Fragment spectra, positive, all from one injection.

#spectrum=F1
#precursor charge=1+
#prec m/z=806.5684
<p m="60.0815" h="4"/>
<p m="86.0968" h="19"/> C5H12N+
<p m="124.9997" h="11"/> C2H6O4P+
<p m="184.0729" h="100"/> C5H15NO4P+
<p m="185.0764" h="2"/>
<p m="806.5676" h="8"/> C46H81NO8P+ (precursor)
[M+H]+ of PC 38:6, C46H80NO8P (rule-based lipid annotation). It comes off at 11.8 min.

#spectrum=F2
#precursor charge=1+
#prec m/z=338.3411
<p m="55.0551" h="6"/> C4H7+
<p m="57.0706" h="20"/> C4H9+
<p m="67.0548" h="6"/> C5H7+
<p m="69.0704" h="32"/> C5H9+
<p m="71.0861" h="15"/> C5H11+
<p m="81.0703" h="17"/> C6H9+
<p m="83.0861" h="33"/> C6H11+
<p m="85.1016" h="10"/> C6H13+
<p m="93.0702" h="5"/> C7H9+
<p m="95.0858" h="19"/> C7H11+
<p m="97.0650" h="11"/> C6H9O+
<p m="97.1015" h="35"/> C7H13+
<p m="100.0759" h="5"/> C5H10NO+
<p m="109.1014" h="17"/> C8H13+
<p m="111.0809" h="5"/> C7H11O+
<p m="111.1167" h="6"/> C8H15+
<p m="114.0914" h="14"/> C6H12NO+
<p m="121.1015" h="6"/> C9H13+
<p m="123.0240" h="5"/>
<p m="123.1171" h="6"/> C9H15+
<p m="135.1170" h="14"/> C10H15+
<p m="139.1115" h="4"/> C9H15O+
<p m="149.1331" h="4"/> C11H17+
<p m="240.2301" h="4"/>
<p m="282.2761" h="4"/>
<p m="303.3045" h="13"/> C22H39+
<p m="321.3147" h="28"/>
<p m="338.3408" h="100"/> C22H44NO+ (precursor)
C22H43NO, seen as [M+H]+: FA 22:1 amide. Class: fatty acid amide. It comes off at 11.8 min.

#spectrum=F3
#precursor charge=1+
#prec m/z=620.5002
<p m="60.0815" h="6"/> C3H10N+
<p m="86.0969" h="15"/> C5H12N+
<p m="92.0182" h="2"/>
<p m="92.0243" h="3"/>
<p m="104.1072" h="100"/> C5H14NO+
<p m="116.9680" h="28"/>
<p m="124.9996" h="10"/> C2H6O4P+
<p m="184.0729" h="20"/> C5H15NO4P+
<p m="195.0359" h="43"/>
<p m="620.4977" h="38"/> C34H71NO6P+ (precursor)
Lipid LPC O-26:1 (C34H70NO6P, [M+H]+); chains and positions are not fixed. Estimated probability 0.96. It comes off at 11.8 min.

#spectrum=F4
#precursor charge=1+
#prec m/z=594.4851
<p m="60.0815" h="7"/> C3H10N+
<p m="86.0969" h="17"/> C5H12N+
<p m="104.1072" h="100"/> C5H14NO+
<p m="105.1106" h="2"/>
<p m="116.9680" h="10"/>
<p m="124.9997" h="10"/> C2H6O4P+
<p m="184.0730" h="19"/> C5H15NO4P+
<p m="195.0356" h="14"/>
<p m="594.4847" h="36"/> C32H69NO6P+ (precursor)
The ion is C32H69NO6P+. Class: Glycerophospholipids. Estimated probability 1.00. It comes off at 11.8 min.

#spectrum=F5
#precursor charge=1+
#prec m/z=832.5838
<p m="60.0815" h="4"/>
<p m="86.0969" h="20"/> C5H12N+
<p m="92.0211" h="2"/>
<p m="124.9997" h="10"/> C2H6O4P+
<p m="184.0730" h="100"/> C5H15NO4P+
<p m="185.0769" h="4"/>
<p m="832.5818" h="11"/> C48H83NO8P+ (precursor)
Fragments are those of a phosphatidylcholine. Mass fits PC 40:7, C48H82NO8P, as [M+H]+. It comes off at 11.8 min.

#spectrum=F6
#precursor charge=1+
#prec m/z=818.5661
<p m="60.0814" h="4"/>
<p m="71.0734" h="3"/>
<p m="86.0968" h="30"/> C5H12N+
<p m="124.9998" h="11"/> C2H6O4P+
<p m="162.9551" h="7"/>
<p m="184.0730" h="100"/> C5H15NO4P+
<p m="185.0762" h="2"/>
<p m="759.4320" h="5"/>
The ion is C47H81NO8P+. Class: Glycerophospholipids. Estimated probability 0.94. It comes off at 11.9 min.

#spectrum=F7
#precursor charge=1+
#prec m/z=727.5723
<p m="60.0814" h="3"/>
<p m="86.0969" h="15"/> C5H12N+
<p m="92.0225" h="4"/>
<p m="119.0856" h="9"/> C9H11+
<p m="124.9997" h="10"/> C2H6O4P+
<p m="184.0730" h="100"/> C5H15NO4P+
<p m="185.0768" h="2"/>
<p m="727.5677" h="4"/> C41H80N2O6P+ (precursor)
sphingomyelin; SM 36:3;O2; C41H79N2O6P; [M+H]+. Only the total of carbons and double bonds is known. It comes off at 12.0 min.

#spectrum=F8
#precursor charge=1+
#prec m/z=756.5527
<p m="60.0815" h="3"/>
<p m="86.0969" h="18"/> C5H12N+
<p m="124.9997" h="10"/> C2H6O4P+
<p m="184.0730" h="100"/> C5H15NO4P+
<p m="756.5516" h="10"/> C42H79NO8P+ (precursor)
phosphatidylcholine; PC 34:3; C42H78NO8P; [M+H]+. It comes off at 12.0 min.

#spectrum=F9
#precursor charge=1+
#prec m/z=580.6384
<p m="57.0705" h="2"/> C4H9+
<p m="69.0705" h="2"/> C5H9+
<p m="71.0861" h="2"/> C5H11+
<p m="81.0703" h="1"/> C6H9+
<p m="83.0859" h="1"/> C6H11+
<p m="85.1016" h="1"/> C6H13+
<p m="92.0226" h="4"/>
<p m="97.1011" h="1"/> C7H13+
<p m="116.9681" h="1"/>
<p m="181.0851" h="5"/>
<p m="195.0359" h="1"/>
<p m="223.0960" h="1"/>
<p m="256.2997" h="3"/> C17H38N+
<p m="338.3784" h="2"/> C23H48N+
<p m="562.6292" h="5"/> C39H80N+
<p m="580.6375" h="100"/> C39H82NO+ (precursor)
The ion is C39H82NO+. Estimated probability 0.98. It comes off at 12.1 min.

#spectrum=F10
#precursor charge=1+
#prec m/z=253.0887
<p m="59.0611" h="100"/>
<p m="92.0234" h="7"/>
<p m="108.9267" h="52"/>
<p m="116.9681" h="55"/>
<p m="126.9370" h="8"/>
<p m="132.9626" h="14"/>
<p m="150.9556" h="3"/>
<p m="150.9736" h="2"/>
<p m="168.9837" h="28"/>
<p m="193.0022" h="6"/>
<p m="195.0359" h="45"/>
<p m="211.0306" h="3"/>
Unknown. It comes off at 12.1 min.

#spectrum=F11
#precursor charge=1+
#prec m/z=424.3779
<p m="57.0705" h="5"/> C4H9+
<p m="60.0452" h="3"/>
<p m="66.9926" h="2"/>
<p m="71.0862" h="3"/>
<p m="81.0706" h="2"/>
<p m="85.1019" h="4"/>
<p m="89.0600" h="4"/>
<p m="113.0601" h="4"/>
<p m="126.1384" h="2"/>
<p m="220.7767" h="2"/>
<p m="282.3153" h="100"/> C19H40N+
<p m="283.3184" h="12"/>
<p m="312.3253" h="6"/>
<p m="364.3579" h="17"/> C24H46NO+
<p m="424.3771" h="69"/> C26H50NO3+ (precursor)
Ion formula probably C26H50NO3+. Estimated probability 0.77. It comes off at 12.1 min.

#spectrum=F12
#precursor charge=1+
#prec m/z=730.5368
<p m="60.0814" h="4"/>
<p m="86.0969" h="16"/> C5H12N+
<p m="92.0199" h="2"/>
<p m="124.9997" h="8"/> C2H6O4P+
<p m="184.0730" h="100"/> C5H15NO4P+
<p m="185.0763" h="4"/>
<p m="730.5369" h="11"/> C40H77NO8P+ (precursor)
PC 32:2, C40H76NO8P, [M+H]+; phosphatidylcholine by its class-specific fragments. It comes off at 12.1 min.

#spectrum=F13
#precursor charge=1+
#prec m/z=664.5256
<p m="60.0814" h="4"/> C3H10N+
<p m="86.0969" h="16"/> C5H12N+
<p m="124.9994" h="8"/> C2H6O4P+
<p m="184.0729" h="100"/> C5H15NO4P+
<p m="327.0777" h="5"/>
<p m="383.1389" h="4"/>
<p m="439.2013" h="2"/>
<p m="440.2047" h="2"/>
<p m="495.2624" h="7"/>
<p m="496.2667" h="4"/>
<p m="608.3918" h="2"/>
<p m="664.5289" h="11"/> C36H75NO7P+ (precursor)
Lipid: PC O-28:0 (C36H74NO7P, [M+H]+). It comes off at 12.3 min.

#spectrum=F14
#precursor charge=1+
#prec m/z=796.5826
<p m="60.0814" h="7"/> C3H10N+
<p m="86.0968" h="34"/> C5H12N+
<p m="92.0196" h="3"/>
<p m="124.9995" h="2"/>
<p m="139.0153" h="23"/> C3H8O4P+
<p m="184.0730" h="31"/> C5H15NO4P+
<p m="198.0887" h="100"/> C6H17NO4P+
<p m="796.5864" h="20"/> C45H83NO8P+ (precursor)
Ion C45H83NO8P+, likely [M+H]+ of C45H82NO8P; structure open. Class: Glycerophospholipids. Estimated probability 0.98. It comes off at 12.4 min.
Chance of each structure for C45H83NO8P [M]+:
CCCCCC=CCC=CCC=CCC=CCCCC(=O)OC(COC(=O)CCCCCCCCCCCCCCC)COP(=O)(OC)OCC[N+](C)(C)C (in silico): 6%
CCCCCC=CCC=CCCCCCCCC(=O)OCC(COP(=O)(OC)OCC[N+](C)(C)C)OC(=O)CCCCCCCC=CCC=CCCCCC (in silico): 6%
other: 88%

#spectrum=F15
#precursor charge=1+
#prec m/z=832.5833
<p m="60.0815" h="4"/>
<p m="86.0969" h="20"/> C5H12N+
<p m="124.9997" h="11"/> C2H6O4P+
<p m="184.0730" h="100"/> C5H15NO4P+
<p m="832.5829" h="9"/> C48H83NO8P+ (precursor)
Fragments are those of a phosphatidylcholine. Mass fits PC 40:7, C48H82NO8P, as [M+H]+. It comes off at 12.5 min.

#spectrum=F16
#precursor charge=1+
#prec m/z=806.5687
<p m="60.0815" h="4"/>
<p m="86.0969" h="19"/> C5H12N+
<p m="124.9997" h="11"/> C2H6O4P+
<p m="184.0730" h="100"/> C5H15NO4P+
<p m="806.5671" h="10"/> C46H81NO8P+ (precursor)
PC 38:6, C46H80NO8P, [M+H]+; phosphatidylcholine by its class-specific fragments. It comes off at 12.6 min.

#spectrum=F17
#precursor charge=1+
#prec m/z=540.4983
<p m="57.0707" h="3"/>
<p m="60.0557" h="2"/>
<p m="60.0815" h="11"/> C3H10N+
<p m="85.0289" h="100"/> C4H5O2+
<p m="92.0194" h="2"/>
<p m="144.1019" h="4"/>
<p m="540.4976" h="59"/> C33H66NO4+ (precursor)
CAR 26:0, C33H65NO4, [M+H]+; acylcarnitine by its class-specific fragments. Branching and the place of the chain on the backbone are not determined. It comes off at 12.6 min.

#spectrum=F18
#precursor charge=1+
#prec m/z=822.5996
<p m="60.0815" h="4"/>
<p m="86.0969" h="18"/> C5H12N+
<p m="124.9998" h="10"/> C2H6O4P+
<p m="184.0730" h="100"/> C5H15NO4P+
<p m="185.0769" h="2"/>
<p m="222.0133" h="2"/>
<p m="822.6024" h="9"/> C47H85NO8P+ (precursor)
The ion is C47H85NO8P+. Class: Glycerophospholipids. Estimated probability 0.99. It comes off at 12.7 min.

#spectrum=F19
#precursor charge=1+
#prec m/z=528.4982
<p m="57.0706" h="76"/> C4H9+
<p m="71.0861" h="100"/> C5H11+
<p m="72.8870" h="7"/>
<p m="83.0860" h="8"/> C6H11+
<p m="85.1017" h="66"/> C6H13+
<p m="87.0450" h="10"/> C4H7O2+
<p m="92.0223" h="34"/>
<p m="99.1162" h="8"/> C7H15+
<p m="100.1123" h="37"/>
<p m="101.0601" h="40"/> C5H9O2+
<p m="103.0712" h="7"/>
<p m="111.0443" h="36"/> C6H7O2+
<p m="129.0544" h="42"/> C6H9O3+
<p m="147.0647" h="14"/> C6H11O4+
<p m="210.2034" h="8"/>
<p m="248.0297" h="8"/>
<p m="311.2575" h="44"/>
<p m="329.2659" h="11"/>
<p m="469.3260" h="32"/>
<p m="511.2613" h="9"/>
<p m="511.4730" h="16"/> C32H63O4+
The ion is C32H66NO4+. Class: Fatty Acyls. Estimated probability 1.00. It comes off at 12.7 min.

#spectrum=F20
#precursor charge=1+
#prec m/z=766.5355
<p m="57.0706" h="7"/> C4H9+
<p m="60.0816" h="2"/>
<p m="67.0550" h="11"/> C5H7+
<p m="69.0705" h="3"/>
<p m="71.0735" h="7"/>
<p m="71.0861" h="7"/> C5H11+
<p m="81.0702" h="13"/> C6H9+
<p m="83.0860" h="2"/>
<p m="85.1015" h="2"/>
<p m="86.0969" h="56"/> C5H12N+
<p m="92.0229" h="8"/>
<p m="95.0859" h="16"/> C7H11+
<p m="109.1014" h="3"/>
<p m="124.9997" h="9"/>
<p m="146.9815" h="93"/> C2H5NaO4P+
<p m="184.0730" h="100"/>
<p m="561.4902" h="10"/> C36H65O4+
<p m="574.3519" h="2"/>
<p m="583.4682" h="20"/>
<p m="707.4586" h="16"/>
<p m="766.5337" h="66"/> C41H78NNaO8P+ (precursor)
The ion is C41H78NNaO8P+. Class: Glycerophospholipids. Estimated probability 0.99. It comes off at 12.7 min.

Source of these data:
Organism or sample type: Homo sapiens
Instrument: Q-Exactive MS
Study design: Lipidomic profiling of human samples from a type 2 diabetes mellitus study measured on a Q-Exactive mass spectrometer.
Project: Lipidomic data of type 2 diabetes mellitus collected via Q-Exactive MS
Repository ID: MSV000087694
